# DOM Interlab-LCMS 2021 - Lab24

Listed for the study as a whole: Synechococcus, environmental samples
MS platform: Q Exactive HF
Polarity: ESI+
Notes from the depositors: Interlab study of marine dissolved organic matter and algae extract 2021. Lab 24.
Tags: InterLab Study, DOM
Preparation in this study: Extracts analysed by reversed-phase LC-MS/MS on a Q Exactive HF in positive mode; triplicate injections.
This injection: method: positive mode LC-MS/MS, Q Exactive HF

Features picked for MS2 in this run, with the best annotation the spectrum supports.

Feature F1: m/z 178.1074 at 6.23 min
146.0813/100% "C6H12NO3+", 178.1075/57% "C7H16NO4+ precursor", 160.0969/55% "C7H14NO3+", 84.0444/25% "C4H6NO+", 128.0707/23% "C6H10NO2+", 104.0706/14% "C4H10NO2+", 74.0601/13% "C3H8NO+", 150.0267/13%, 86.0602/13% "C4H8NO+", 72.0444/12% "C3H6NO+", 100.0758/11% "C5H10NO+", 98.0602/11% "C5H8NO+", 60.0446/11% "C2H6NO+", 118.0864/10% "C5H12NO2+", 114.0553/9% "C5H8NO2+", 110.0603/9% "C6H8NO+", 85.0284/8% "C4H5O2+", 87.0441/7% "C4H7O2+", 142.0864/7% "C7H12NO2+", 83.0491/7% "C5H7O+", 111.0442/5% "C6H7O2+", 102.0549/5% "C4H8NO2+"
Identity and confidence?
Likely formula C7H15NO4 ([M+H]+, ion C7H16NO4+). Class: Organooxygen compounds. Estimated probability 0.95.

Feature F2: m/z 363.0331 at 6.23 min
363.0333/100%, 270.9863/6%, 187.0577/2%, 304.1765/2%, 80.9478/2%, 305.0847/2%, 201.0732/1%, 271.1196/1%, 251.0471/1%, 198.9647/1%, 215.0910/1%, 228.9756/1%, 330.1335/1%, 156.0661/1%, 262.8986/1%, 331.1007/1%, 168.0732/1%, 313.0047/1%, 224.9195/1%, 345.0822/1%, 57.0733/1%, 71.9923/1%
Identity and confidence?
Not annotated.

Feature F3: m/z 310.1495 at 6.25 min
310.1489/100% "C12H24NO8+ precursor", 292.1389/60% "C12H22NO7+", 130.0863/21% "C6H12NO2+", 158.0813/17% "C7H12NO3+", 146.0814/16% "C6H12NO3+", 116.0705/15% "C5H10NO2+", 278.1236/15% "C11H20NO7+", 218.1025/13% "C9H16NO5+", 74.0601/11% "C3H8NO+", 148.0968/11% "C6H14NO3+", 274.1280/10% "C12H20NO6+", 260.1128/10% "C11H18NO6+", 242.1022/7% "C11H16NO5+", 190.1077/7% "C8H16NO4+", 304.1744/6%, 98.0601/6% "C5H8NO+", 256.1175/5% "C12H18NO5+", 87.0441/5% "C4H7O2+", 128.0706/4% "C6H10NO2+", 164.0707/4% "C9H10NO2+", 84.0445/4% "C4H6NO+", 291.9829/4%
Best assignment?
Likely formula C12H23NO8 ([M+H]+, ion C12H24NO8+). Estimated probability 0.95.

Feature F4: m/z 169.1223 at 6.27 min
107.0856/100% "C8H11+", 151.1118/49% "C10H15O+", 123.1169/41% "C9H15+", 109.1012/31% "C8H13+", 109.0648/23% "C7H9O+", 93.0700/22% "C7H9+", 169.1225/21% "C10H17O2+ precursor", 81.0699/21% "C6H9+", 133.1013/19% "C10H13+", 97.0077/18%, 95.0856/18% "C7H11+", 123.0805/13% "C8H11O+", 151.0007/7%, 67.0543/6% "C5H7+", 151.0183/6%, 105.0699/6% "C8H9+", 151.0756/6%, 111.0806/5% "C7H11O+", 71.0493/5% "C4H7O+", 151.0278/5%, 109.0284/4%, 91.0544/4% "C7H7+"
Annotation?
Likely formula C10H16O2 ([M+H]+, ion C10H17O2+). Estimated probability 0.96.

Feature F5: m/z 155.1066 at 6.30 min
109.1012/100% "C8H13+", 95.0856/78% "C7H11+", 81.0699/49% "C6H9+", 137.0962/40% "C9H13O+", 67.0544/35% "C5H7+", 155.1068/27% "C9H15O2+ precursor", 137.1326/20%, 119.0856/16% "C9H11+", 109.0648/14% "C7H9O+", 93.0700/14% "C7H9+", 95.0492/13% "C6H7O+", 99.0441/11% "C5H7O2+", 71.0492/10% "C4H7O+", 57.0338/9% "C3H5O+", 97.0649/9% "C6H9O+", 95.0129/9%, 119.0188/9%, 85.0649/8% "C5H9O+", 69.0700/8% "C5H9+", 137.0128/7%, 91.0543/7% "C7H7+", 113.0597/6% "C6H9O2+"
Which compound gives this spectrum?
Likely formula C9H14O2 ([M+H]+, ion C9H15O2+). Estimated probability 0.82.
Structure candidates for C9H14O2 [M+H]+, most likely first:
5-pent-1-enyloxolan-2-one, CCCC=CC1CCC(=O)O1 (0.18)
none of these (0.82)

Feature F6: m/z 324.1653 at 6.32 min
324.1647/100% "C13H26NO8+ precursor", 306.1546/63% "C13H24NO7+", 292.1394/31% "C12H22NO7+", 130.0865/29% "C6H12NO2+", 160.0968/23% "C7H14NO3+", 146.0812/16% "C6H12NO3+", 288.1439/13% "C13H22NO6+", 74.0601/12% "C3H8NO+", 112.0505/12%, 274.1280/10% "C12H20NO6+", 118.0863/9% "C5H12NO2+", 116.0708/8% "C5H10NO2+", 84.0445/7% "C4H6NO+", 98.0601/7% "C5H8NO+", 128.0704/6% "C6H10NO2+", 218.9832/6%, 144.1018/5% "C7H14NO2+", 218.9729/5%, 87.0440/5% "C4H7O2+", 164.0699/4% "C9H10NO2+", 58.0654/4% "C3H8N+", 287.1237/4%
Best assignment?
Likely formula C13H25NO8 ([M+H]+, ion C13H26NO8+). Estimated probability 0.93.

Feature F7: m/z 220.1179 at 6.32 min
170.0812/100% "C8H12NO3+", 128.0706/61% "C6H10NO2+", 188.0918/56% "C8H14NO4+", 220.1184/45% "C9H18NO5+ precursor", 111.0441/30% "C6H7O2+", 167.0704/25% "C9H11O3+", 202.1073/22% "C9H16NO4+", 83.0491/15% "C5H7O+", 205.1585/15%, 188.1278/14%, 126.0551/14% "C6H8NO2+", 100.0757/13% "C5H10NO+", 85.0285/13% "C4H5O2+", 146.0814/12% "C6H12NO3+", 184.0971/12% "C9H14NO3+", 84.0445/12% "C4H6NO+", 110.0602/11% "C6H8NO+", 60.0447/11% "C2H6NO+", 152.0709/10% "C8H10NO2+", 129.0546/9% "C6H9O3+", 97.0285/9% "C5H5O2+", 88.0758/7% "C4H10NO+"
Identity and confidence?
Likely formula C9H17NO5 ([M+H]+, ion C9H18NO5+). Estimated probability 0.99.

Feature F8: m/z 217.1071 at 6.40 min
217.1072/100% "C10H17O5+ precursor", 173.0810/81% "C8H13O4+", 155.0704/60% "C8H11O3+", 111.1169/46% "C8H15+", 111.0441/30% "C6H7O2+", 69.0700/25% "C5H9+", 89.0598/15% "C4H9O2+", 129.0546/12% "C6H9O3+", 199.0969/9% "C10H15O4+", 137.0391/7%, 129.1273/7% "C8H17O+", 83.0491/7% "C5H7O+", 146.0811/6%, 101.0597/5% "C5H9O2+", 55.0546/5% "C4H7+", 130.0864/4%, 175.0183/4%, 189.0339/3%, 127.0756/3%, 71.0491/3%, 187.1079/3%, 71.0855/3%
Which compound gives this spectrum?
Likely formula C10H16O5 ([M+H]+, ion C10H17O5+). Estimated probability 0.80.
Structure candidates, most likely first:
Lactone G (AA-DEG), O=C1CCCCC(=O)OCCOCCO1 as [M+H]+ (0.48)
bis(2-hydroxyethyl) hexanedioate, O=C(CCCCC(=O)OCCO)OCCO as [M+H-H2O]+ (0.08)
none of these (0.44)

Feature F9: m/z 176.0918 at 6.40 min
116.0707/100% "C5H10NO2+", 144.0656/78% "C6H10NO3+", 84.0445/73% "C4H6NO+", 144.1020/71%, 176.0918/64% "C7H14NO4+ precursor", 118.0863/47% "C5H12NO2+", 117.0547/47% "C5H9O3+", 74.0601/31% "C3H8NO+", 102.0550/27% "C4H8NO2+", 158.0813/26% "C7H12NO3+", 159.0653/20% "C7H11O4+", 100.0758/18% "C5H10NO+", 98.0602/13% "C5H8NO+", 126.0915/13%, 116.0342/11% "C4H6NO3+", 82.0652/9% "C5H8N+", 130.0862/9% "C6H12NO2+", 158.1177/7%, 157.9661/7%, 97.0077/6%, 88.0394/6% "C3H6NO2+", 56.0498/6% "C3H6N+"
Best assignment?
Likely formula C7H13NO4 ([M+H]+, ion C7H14NO4+). Class: Carboxylic acids and derivatives. Estimated probability 0.94.

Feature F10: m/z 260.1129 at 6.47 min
260.1132/100% "C11H18NO6+ precursor", 214.1074/23% "C10H16NO4+", 245.1091/15%, 152.0707/10% "C8H10NO2+", 182.0812/9% "C9H12NO3+", 224.0917/7% "C11H14NO4+", 160.0968/6% "C7H14NO3+", 154.0862/6% "C8H12NO2+", 242.1023/6% "C11H16NO5+", 200.0916/4% "C9H14NO4+", 185.0877/4%, 186.0760/4% "C8H12NO4+", 212.0916/3% "C10H14NO4+", 224.1107/3%, 180.0654/3% "C9H10NO3+", 210.0761/3% "C10H12NO4+", 136.0758/2% "C8H10NO+", 122.0601/2% "C7H8NO+", 164.0706/2% "C9H10NO2+", 184.0968/2% "C9H14NO3+", 124.0758/2% "C7H10NO+", 244.1053/2%
What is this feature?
Likely formula C11H17NO6 ([M+H]+, ion C11H18NO6+). Estimated probability 0.90.

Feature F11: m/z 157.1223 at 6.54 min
69.0700/100% "C5H9+", 139.1118/88% "C9H15O+", 121.1012/58% "C9H13+", 97.1012/55% "C7H13+", 139.0755/52%, 97.0649/45% "C6H9O+", 111.0805/44% "C7H11O+", 93.0700/41% "C7H9+", 111.1169/39% "C8H15+", 81.0699/31% "C6H9+", 83.0856/31% "C6H11+", 55.0545/31% "C4H7+", 157.1224/29% "C9H17O2+ precursor", 95.0856/27% "C7H11+", 83.0492/18% "C5H7O+", 79.0543/13% "C6H7+", 67.0544/11% "C5H7+", 57.0702/11% "C4H9+", 99.0805/9% "C6H11O+", 71.0492/9% "C4H7O+", 133.0077/8%, 111.0441/8%
Which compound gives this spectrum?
Likely formula C9H16O2 ([M+H]+, ion C9H17O2+). Estimated probability 0.93.
Structure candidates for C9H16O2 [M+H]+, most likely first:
Delta-nonalactone, CCCCC1CCCC(=O)O1 (0.10)
Allyl hexanoate, C=CCOC(=O)CCCCC (0.08)
Hept-trans-2-en-1-yl acetate, CCCCC=CCOC(C)=O (0.06)
8-ethyloxocan-2-one, CCC1CCCCCC(=O)O1 (0.06)
-Nonanolactone, CCCCCC1CCC(=O)O1 (0.05)
none of these (0.65)

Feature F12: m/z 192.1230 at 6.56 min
160.0969/100% "C7H14NO3+", 192.1231/57% "C8H18NO4+ precursor", 118.0863/42% "C5H12NO2+", 84.0445/33% "C4H6NO+", 74.0601/27% "C3H8NO+", 98.0601/23% "C5H8NO+", 128.0707/21% "C6H10NO2+", 142.0864/17% "C7H12NO2+", 174.1126/16% "C8H16NO3+", 99.0441/14% "C5H7O2+", 86.0601/11% "C4H8NO+", 143.0705/10% "C7H11O3+", 104.0705/9% "C4H10NO2+", 60.0447/7% "C2H6NO+", 102.0551/7% "C4H8NO2+", 72.0445/7% "C3H6NO+", 101.0597/6% "C5H9O2+", 146.0814/6% "C6H12NO3+", 97.0648/5% "C6H9O+", 132.0656/5% "C5H10NO3+", 110.0601/5% "C6H8NO+", 100.0757/5% "C5H10NO+"
What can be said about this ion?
The ion is C8H18NO4+. Class: Organooxygen compounds. Estimated probability 1.00.
